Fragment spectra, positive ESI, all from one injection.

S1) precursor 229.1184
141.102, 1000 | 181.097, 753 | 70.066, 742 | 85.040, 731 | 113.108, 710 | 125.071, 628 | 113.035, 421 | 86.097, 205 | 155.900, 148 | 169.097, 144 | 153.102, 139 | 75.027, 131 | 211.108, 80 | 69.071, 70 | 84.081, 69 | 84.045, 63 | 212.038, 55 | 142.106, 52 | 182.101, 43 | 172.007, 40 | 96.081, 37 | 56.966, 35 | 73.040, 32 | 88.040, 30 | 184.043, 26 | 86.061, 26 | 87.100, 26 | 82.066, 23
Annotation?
Likely formula C10H16N2O4 ([M+H]+, ion C10H17N2O4+). Likely class: Carboxylic acids and derivatives. Confidence 0.97. It comes off at 3.0 min. Energy setting: 55.
Peaks:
- 69.071: C5H9+ (loss of C5H8N2O4)
- 70.066: C4H8N+ (loss of C6H9NO4)
- 84.045: C4H6NO+ (loss of C6H11NO3)
- 84.081: C5H10N+ (loss of C5H7NO4)
- 85.040: C3H5N2O+ (loss of C7H12O3)
- 86.097: C5H12N+ (loss of C5H5NO4)
- 113.035: C4H5N2O2+ (loss of C6H12O2)
- 113.108: C6H13N2+ (loss of C4H4O4)
- 125.071: C6H9N2O+ (loss of C4H8O3)
- 141.102: C7H13N2O+ (loss of C3H4O3)
- 153.102: C8H13N2O+ (loss of C2H4O3)
- 169.097: C8H13N2O2+ (loss of C2H4O2)
- 181.097: C9H13N2O2+ (loss of CH4O2)
- 211.108: C10H15N2O3+ (loss of H2O)

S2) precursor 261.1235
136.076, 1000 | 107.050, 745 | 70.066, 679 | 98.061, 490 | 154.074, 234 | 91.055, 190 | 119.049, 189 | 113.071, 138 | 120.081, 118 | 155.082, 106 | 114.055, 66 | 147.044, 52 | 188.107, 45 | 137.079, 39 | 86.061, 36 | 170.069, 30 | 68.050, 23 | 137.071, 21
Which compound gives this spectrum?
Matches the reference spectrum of cyclo(tyrosyl-prolyl). Formula C14H16N2O3, ion [M+H]+, structure O=C1C(Cc2ccc(O)cc2)N=C(O)C2CCCN12. Class: Organic acids and derivatives > Carboxylic acids and derivatives. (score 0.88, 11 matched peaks). It comes off at 3.2 min. Energy setting: 55.
Peaks:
- 70.066: C4H8N+ pyrrolinium (proline/pyrrolidine immonium)
- 98.061: C5H8NO+ (loss of C9H9NO2)
- 107.050: C7H7O+ hydroxybenzyl
- 113.071: C5H9N2O+ (loss of C9H8O2)
- 119.049: C8H7O+ (loss of C6H10N2O2)
- 136.076: C8H10NO+ tyrosine immonium
- 147.044: C9H7O2+ (loss of C5H10N2O)
- 154.074: C7H10N2O2+•
- 155.082: C7H11N2O2+ (piece *C1N=C(O)C2CCCN2C1=O)
- 188.107: C12H14NO+ (loss of C2H3NO2)

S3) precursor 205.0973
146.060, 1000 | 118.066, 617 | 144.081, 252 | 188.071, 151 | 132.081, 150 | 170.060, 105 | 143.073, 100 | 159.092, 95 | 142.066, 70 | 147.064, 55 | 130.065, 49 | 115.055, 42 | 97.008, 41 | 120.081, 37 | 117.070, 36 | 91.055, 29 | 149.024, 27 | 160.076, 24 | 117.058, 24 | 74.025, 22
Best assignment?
[M+H]+ of Tryptophan (C11H12N2O2); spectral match. NC(Cc1c[nH]c2ccccc12)C(=O)O. Compound class: Organoheterocyclic compounds > Indoles and derivatives. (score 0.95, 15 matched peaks). It comes off at 2.3 min. Energy setting: 55.
Peaks:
- 74.025: C2H4NO2+ (loss of C9H9N)
- 91.055: C7H7+ (loss of C4H6N2O2)
- 115.055: C9H7+ (loss of C2H6N2O2)
- 117.070: C9H9+ (loss of C2H4N2O2)
- 118.066: C8H8N+ (piece *c1c[nH]c2ccccc12)
- 130.065: C9H8N+ indolylmethyl (quinolinium)
- 132.081: C9H10N+ (piece *Cc1c[nH]c2ccccc12)
- 142.066: C10H8N+ (loss of CH5NO2)
- 143.073: C10H9N+•
- 144.081: C10H10N+ (loss of CH3NO2)
- 146.060: C9H8NO+ (loss of C2H5NO)
- 159.092: C10H11N2+ tryptophan immonium
- 160.076: C10H10NO+ (loss of CH3NO)
- 170.060: C11H8NO+ (loss of H2O + NH3)
- 188.071: C11H10NO2+ (loss of NH3)

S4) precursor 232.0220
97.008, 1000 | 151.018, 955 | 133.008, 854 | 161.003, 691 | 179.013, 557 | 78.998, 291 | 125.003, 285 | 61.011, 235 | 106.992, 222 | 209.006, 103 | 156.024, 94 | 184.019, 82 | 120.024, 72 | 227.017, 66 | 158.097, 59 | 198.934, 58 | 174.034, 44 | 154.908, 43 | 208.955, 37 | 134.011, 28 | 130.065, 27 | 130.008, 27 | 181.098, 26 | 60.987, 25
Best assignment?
No annotation. It comes off at 3.5 min. Energy setting: 55.

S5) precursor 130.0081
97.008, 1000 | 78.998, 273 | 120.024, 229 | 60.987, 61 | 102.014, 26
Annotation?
No annotation. It comes off at 2.6 min. Energy setting: 55.

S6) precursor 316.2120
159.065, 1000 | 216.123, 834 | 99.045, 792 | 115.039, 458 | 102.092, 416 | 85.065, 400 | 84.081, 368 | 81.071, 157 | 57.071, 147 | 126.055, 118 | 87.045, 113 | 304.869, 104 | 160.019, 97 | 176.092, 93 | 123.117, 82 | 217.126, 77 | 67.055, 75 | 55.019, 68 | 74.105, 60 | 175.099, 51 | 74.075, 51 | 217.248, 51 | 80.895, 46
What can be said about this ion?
Likely formula C16H29NO5 ([M+H]+, ion C16H30NO5+). Confidence 0.93. It comes off at 2.2 min. Energy setting: 55.
Peaks:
- 55.019: C3H3O+
- 57.071: C4H9+
- 67.055: C5H7+
- 81.071: C6H9+
- 84.081: C5H10N+
- 85.065: C5H9O+
- 87.045: C4H7O2+
- 99.045: C5H7O2+
- 102.092: C5H12NO+
- 115.039: C5H7O3+
- 123.117: C9H15+ (loss of C7H15NO5)
- 126.055: C6H8NO2+ (loss of C10H22O3)
- 159.065: C7H11O4+ (loss of C9H19NO)
- 176.092: C7H14NO4+ (loss of C9H16O)
- 216.123: C10H18NO4+ (loss of C6H12O)
Ranked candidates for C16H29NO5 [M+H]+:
- COC(=O)CCC(=O)OCCN1C(C)(C)CC(O)CC1(C)C, p=0.35
- C=C(CC(=O)OC)OOCCN1C(C)(C)CC(O)CC1(C)C, p=0.05
- CC1(C)CC(O)CC(C)(C)N1CCOC(=O)CCCC(=O)O (in silico), p=0.04
- other, p=0.56

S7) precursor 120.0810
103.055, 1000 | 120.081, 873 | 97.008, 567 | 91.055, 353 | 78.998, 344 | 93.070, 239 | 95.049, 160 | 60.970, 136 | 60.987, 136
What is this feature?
Ion formula C8H10N+; adduct and structure open. Likely class: Organonitrogen compounds. Confidence 1.00. It comes off at 2.3 min. Energy setting: 55.
Peaks:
- 91.055: C7H7+ (loss of CH3N)
- 93.070: C7H9+ (loss of HCN)
- 103.055: C8H7+ (loss of NH3)
- 120.081: C8H10N+ (precursor)

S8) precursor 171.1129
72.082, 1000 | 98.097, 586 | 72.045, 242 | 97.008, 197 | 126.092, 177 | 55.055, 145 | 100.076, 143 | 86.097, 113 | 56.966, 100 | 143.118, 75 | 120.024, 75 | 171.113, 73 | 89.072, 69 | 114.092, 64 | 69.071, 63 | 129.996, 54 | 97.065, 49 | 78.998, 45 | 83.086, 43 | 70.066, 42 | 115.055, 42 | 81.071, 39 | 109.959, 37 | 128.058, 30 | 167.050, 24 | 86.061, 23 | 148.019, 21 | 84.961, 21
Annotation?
Ion formula C8H15N2O2+; adduct and structure open. Confidence 1.00. It comes off at 2.3 min. Energy setting: 55.
Peaks:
- 55.055: C4H7+ (loss of C4H8N2O2)
- 69.071: C5H9+ (loss of C3H6N2O2)
- 70.066: C4H8N+ (loss of C4H7NO2)
- 72.045: C3H6NO+ (loss of C5H9NO)
- 72.082: C4H10N+ (loss of C4H5NO2)
- 83.086: C6H11+ (loss of C2H4N2O2)
- 86.097: C5H12N+ (loss of C3H3NO2)
- 89.072: C3H9N2O+ (loss of C5H6O)
- 97.065: C6H9O+ (loss of C2H6N2O)
- 98.097: C6H12N+ (loss of C2H3NO2)
- 100.076: C5H10NO+ (loss of C3H5NO)
- 114.092: C6H12NO+ (loss of C2H3NO)
- 126.092: C7H12NO+ (loss of CH3NO)
- 143.118: C7H15N2O+ (loss of CO)
- 171.113: C8H15N2O2+ (precursor)

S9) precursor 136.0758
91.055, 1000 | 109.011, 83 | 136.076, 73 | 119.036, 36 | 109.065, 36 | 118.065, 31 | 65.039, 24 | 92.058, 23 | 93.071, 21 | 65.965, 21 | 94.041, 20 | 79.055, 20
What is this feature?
Ion formula C8H10NO+; adduct and structure open. Likely class: Phenols. Confidence 1.00. It comes off at 4.1 min. Energy setting: 55.
Peaks:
- 91.055: C7H7+ (loss of CH3NO)
- 136.076: C8H10NO+ (precursor)

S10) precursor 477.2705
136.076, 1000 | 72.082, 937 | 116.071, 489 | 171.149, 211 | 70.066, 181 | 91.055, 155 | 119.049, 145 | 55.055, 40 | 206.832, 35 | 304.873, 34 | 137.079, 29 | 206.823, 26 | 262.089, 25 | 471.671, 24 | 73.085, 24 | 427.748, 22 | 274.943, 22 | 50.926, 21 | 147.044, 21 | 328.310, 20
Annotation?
Likely formula C24H36N4O6 ([M+H]+, ion C24H37N4O6+). Confidence 0.99. It comes off at 3.6 min. Energy setting: 55.
Peaks:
- 70.066: C4H8N+
- 72.082: C4H10N+
- 91.055: C7H7+
- 116.071: C5H10NO2+
- 119.049: C8H7O+
- 136.076: C8H10NO+
- 171.149: C9H19N2O+
Ranked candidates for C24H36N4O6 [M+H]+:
- CC(C)C(N)C(=O)NC(C(=O)NC(Cc1ccc(O)cc1)C(=O)N1CCCC1C(=O)O)C(C)C (in silico), p=0.12
- other, p=0.88

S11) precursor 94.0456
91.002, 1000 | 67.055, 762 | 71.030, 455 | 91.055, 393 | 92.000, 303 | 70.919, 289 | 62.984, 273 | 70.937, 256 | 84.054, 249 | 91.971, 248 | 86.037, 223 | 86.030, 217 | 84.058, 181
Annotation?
No annotation. It comes off at 3.4 min. Energy setting: 55.

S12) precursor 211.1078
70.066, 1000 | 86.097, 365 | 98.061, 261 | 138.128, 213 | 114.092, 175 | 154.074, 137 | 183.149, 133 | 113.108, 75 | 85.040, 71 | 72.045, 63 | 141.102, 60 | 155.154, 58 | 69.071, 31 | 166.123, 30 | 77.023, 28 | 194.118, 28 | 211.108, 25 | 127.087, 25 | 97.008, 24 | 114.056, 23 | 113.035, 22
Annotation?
Likely formula C10H14N2O3 ([M+H]+, ion C10H15N2O3+). Likely class: Carboxylic acids and derivatives. Confidence 0.96. It comes off at 2.3 min. Energy setting: 55.
Peaks:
- 70.066: C4H8N+ (loss of C6H7NO3)
- 72.045: C3H6NO+ (loss of C7H9NO2)
- 85.040: C3H5N2O+ (loss of C7H10O2)
- 86.097: C5H12N+ (loss of C5H3NO3)
- 98.061: C5H8NO+ (loss of C5H7NO2)
- 113.108: C6H13N2+ (loss of C4H2O3)
- 114.092: C6H12NO+ (loss of C4H3NO2)
- 141.102: C7H13N2O+ (loss of C3H2O2)
- 154.074: C7H10N2O2+•
- 211.108: C10H15N2O3+ (precursor)
Ranked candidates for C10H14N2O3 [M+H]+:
- Cyclic-Pro-hyp, O=C1C2CC(O)CN2C(=O)C2CCCN12, p=0.22
- other, p=0.78

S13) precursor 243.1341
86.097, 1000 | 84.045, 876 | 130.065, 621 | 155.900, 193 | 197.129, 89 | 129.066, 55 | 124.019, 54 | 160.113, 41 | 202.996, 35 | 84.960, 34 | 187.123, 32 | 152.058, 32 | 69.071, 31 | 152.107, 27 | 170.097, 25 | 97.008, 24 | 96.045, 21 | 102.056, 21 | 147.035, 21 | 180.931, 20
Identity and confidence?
Ion formula C11H19N2O4+; adduct and structure open. Likely class: Carboxylic acids and derivatives. Confidence 1.00. It comes off at 3.5 min. Energy setting: 55.
Peaks:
- 84.045: C4H6NO+ (loss of C7H13NO3)
- 86.097: C5H12N+ (loss of C6H7NO4)
- 129.066: C5H9N2O2+ (loss of C6H10O2)
- 130.065: C9H8N+ (loss of C2H11NO4)
- 197.129: C10H17N2O2+ (loss of CH2O2)

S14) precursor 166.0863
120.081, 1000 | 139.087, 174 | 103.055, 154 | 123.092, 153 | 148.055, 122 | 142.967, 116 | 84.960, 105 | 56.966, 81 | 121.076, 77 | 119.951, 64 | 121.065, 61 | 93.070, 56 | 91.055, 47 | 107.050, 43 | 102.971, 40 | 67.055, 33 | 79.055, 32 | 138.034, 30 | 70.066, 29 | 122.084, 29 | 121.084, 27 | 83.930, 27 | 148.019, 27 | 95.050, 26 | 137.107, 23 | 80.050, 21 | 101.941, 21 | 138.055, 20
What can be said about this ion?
Ion formula C9H12NO2+; adduct and structure open. Confidence 1.00. It comes off at 3.0 min. Energy setting: 55.
Peaks:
- 91.055: C7H7+ (loss of C2H5NO2)
- 93.070: C7H9+ (loss of C2H3NO2)
- 103.055: C8H7+ (loss of CH5NO2)
- 107.050: C7H7O+ (loss of C2H5NO)
- 120.081: C8H10N+ (loss of CH2O2)
- 121.065: C8H9O+ (loss of CH3NO)
Ranked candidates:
- Phenylalanine, NC(Cc1ccccc1)C(=O)O as [M+H]+, p=0.10
- Cinnamic acid, O=C(O)C=Cc1ccccc1 as [M+NH4]+, p=0.09
- other, p=0.81

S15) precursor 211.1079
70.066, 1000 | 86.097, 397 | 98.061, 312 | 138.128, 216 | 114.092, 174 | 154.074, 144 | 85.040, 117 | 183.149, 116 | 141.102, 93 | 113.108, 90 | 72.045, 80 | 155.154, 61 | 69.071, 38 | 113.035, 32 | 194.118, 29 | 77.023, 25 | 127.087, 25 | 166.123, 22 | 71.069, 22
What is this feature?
Likely formula C10H14N2O3 ([M+H]+, ion C10H15N2O3+). Likely class: Carboxylic acids and derivatives. Confidence 0.96. It comes off at 3.1 min. Energy setting: 55.
Peaks:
- 70.066: C4H8N+ (loss of C6H7NO3)
- 72.045: C3H6NO+ (loss of C7H9NO2)
- 85.040: C3H5N2O+ (loss of C7H10O2)
- 86.097: C5H12N+ (loss of C5H3NO3)
- 98.061: C5H8NO+ (loss of C5H7NO2)
- 113.108: C6H13N2+ (loss of C4H2O3)
- 114.092: C6H12NO+ (loss of C4H3NO2)
- 141.102: C7H13N2O+ (loss of C3H2O2)
- 154.074: C7H10N2O2+•
Ranked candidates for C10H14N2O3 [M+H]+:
- Cyclic-Pro-hyp, O=C1C2CC(O)CN2C(=O)C2CCCN12, p=0.18
- other, p=0.82

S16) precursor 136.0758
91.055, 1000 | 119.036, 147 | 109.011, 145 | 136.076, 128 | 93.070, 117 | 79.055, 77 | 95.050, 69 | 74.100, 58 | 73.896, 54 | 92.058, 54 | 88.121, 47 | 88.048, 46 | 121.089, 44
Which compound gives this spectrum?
Ion formula C8H10NO+; adduct and structure open. Confidence 1.00. It comes off at 3.4 min. Energy setting: 55.
Peaks:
- 79.055: C6H7+ (loss of C2H3NO)
- 91.055: C7H7+ (loss of CH3NO)
- 93.070: C7H9+ (loss of HNCO)
- 95.050: C6H7O+ (loss of C2H3N)
- 136.076: C8H10NO+ (precursor)

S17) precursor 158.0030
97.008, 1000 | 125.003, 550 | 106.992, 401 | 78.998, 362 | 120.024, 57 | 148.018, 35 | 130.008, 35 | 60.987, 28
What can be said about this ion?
Unassigned. It comes off at 2.6 min. Energy setting: 55.

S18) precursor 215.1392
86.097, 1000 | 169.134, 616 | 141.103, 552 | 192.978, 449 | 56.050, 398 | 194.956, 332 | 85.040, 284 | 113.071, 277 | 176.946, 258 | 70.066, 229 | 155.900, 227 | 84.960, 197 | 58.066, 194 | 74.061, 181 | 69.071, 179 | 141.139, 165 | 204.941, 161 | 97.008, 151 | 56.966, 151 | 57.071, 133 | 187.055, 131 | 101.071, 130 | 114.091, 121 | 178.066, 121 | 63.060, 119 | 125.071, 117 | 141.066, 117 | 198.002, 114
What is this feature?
Likely formula C10H18N2O3 ([M+H]+, ion C10H19N2O3+). Confidence 0.96. It comes off at 2.3 min. Energy setting: 55.
Peaks:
- 56.050: C3H6N+ (loss of C7H13NO3)
- 57.071: C4H9+ (loss of C6H10N2O3)
- 58.066: C3H8N+ (loss of C7H11NO3)
- 69.071: C5H9+ (loss of C5H10N2O3)
- 70.066: C4H8N+ (loss of C6H11NO3)
- 74.061: C3H8NO+ (loss of C7H11NO2)
- 85.040: C3H5N2O+ (loss of C7H14O2)
- 86.097: C5H12N+ (loss of C5H7NO3)
- 101.071: C4H9N2O+ (loss of C6H10O2)
- 113.071: C5H9N2O+ (loss of C5H10O2)
- 114.091: C6H12NO+ (loss of C4H7NO2)
- 125.071: C6H9N2O+ (loss of C4H10O2)
- 141.066: C6H9N2O2+ (loss of C4H10O)
- 141.103: C7H13N2O+ (loss of C3H6O2)
- 141.139: C8H17N2+ (loss of C2H2O3)
- 169.134: C9H17N2O+ (loss of CH2O2)

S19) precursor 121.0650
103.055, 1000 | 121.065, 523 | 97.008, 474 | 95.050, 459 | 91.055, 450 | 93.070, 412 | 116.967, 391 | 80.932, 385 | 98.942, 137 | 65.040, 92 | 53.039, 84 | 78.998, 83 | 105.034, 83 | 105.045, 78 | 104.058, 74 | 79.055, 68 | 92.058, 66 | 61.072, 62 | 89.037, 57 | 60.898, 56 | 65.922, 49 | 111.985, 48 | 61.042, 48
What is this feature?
Ion formula C8H9O+; adduct and structure open. Likely class: Benzene and substituted derivatives. Confidence 0.99. It comes off at 3.4 min. Energy setting: 55.
Peaks:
- 53.039: C4H5+ (loss of C4H4O)
- 65.040: C5H5+ (loss of C3H4O)
- 79.055: C6H7+ (loss of C2H2O)
- 91.055: C7H7+ (loss of CH2O)
- 93.070: C7H9+ (loss of CO)
- 95.050: C6H7O+ (loss of C2H2)
- 103.055: C8H7+ (loss of H2O)
- 105.034: C7H5O+ (loss of CH4)
- 121.065: C8H9O+ (precursor)

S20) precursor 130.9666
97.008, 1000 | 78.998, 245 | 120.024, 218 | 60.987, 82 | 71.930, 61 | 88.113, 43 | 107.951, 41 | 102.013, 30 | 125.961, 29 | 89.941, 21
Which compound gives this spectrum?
Not annotated. It comes off at 2.6 min. Energy setting: 55.

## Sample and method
Species: Bacteroides thetaiotaomicron
Mass spectrometer: Thermo Q-Exactive HF
Run details: strain: ATCC 29148; treatment: 13C-labelled inulin tracer; material: microbial cells; time: 24 h; method: Fmoc-derivatization-LC-HRMS; sample source: Bacteroides thetaiotaomicron cells
Data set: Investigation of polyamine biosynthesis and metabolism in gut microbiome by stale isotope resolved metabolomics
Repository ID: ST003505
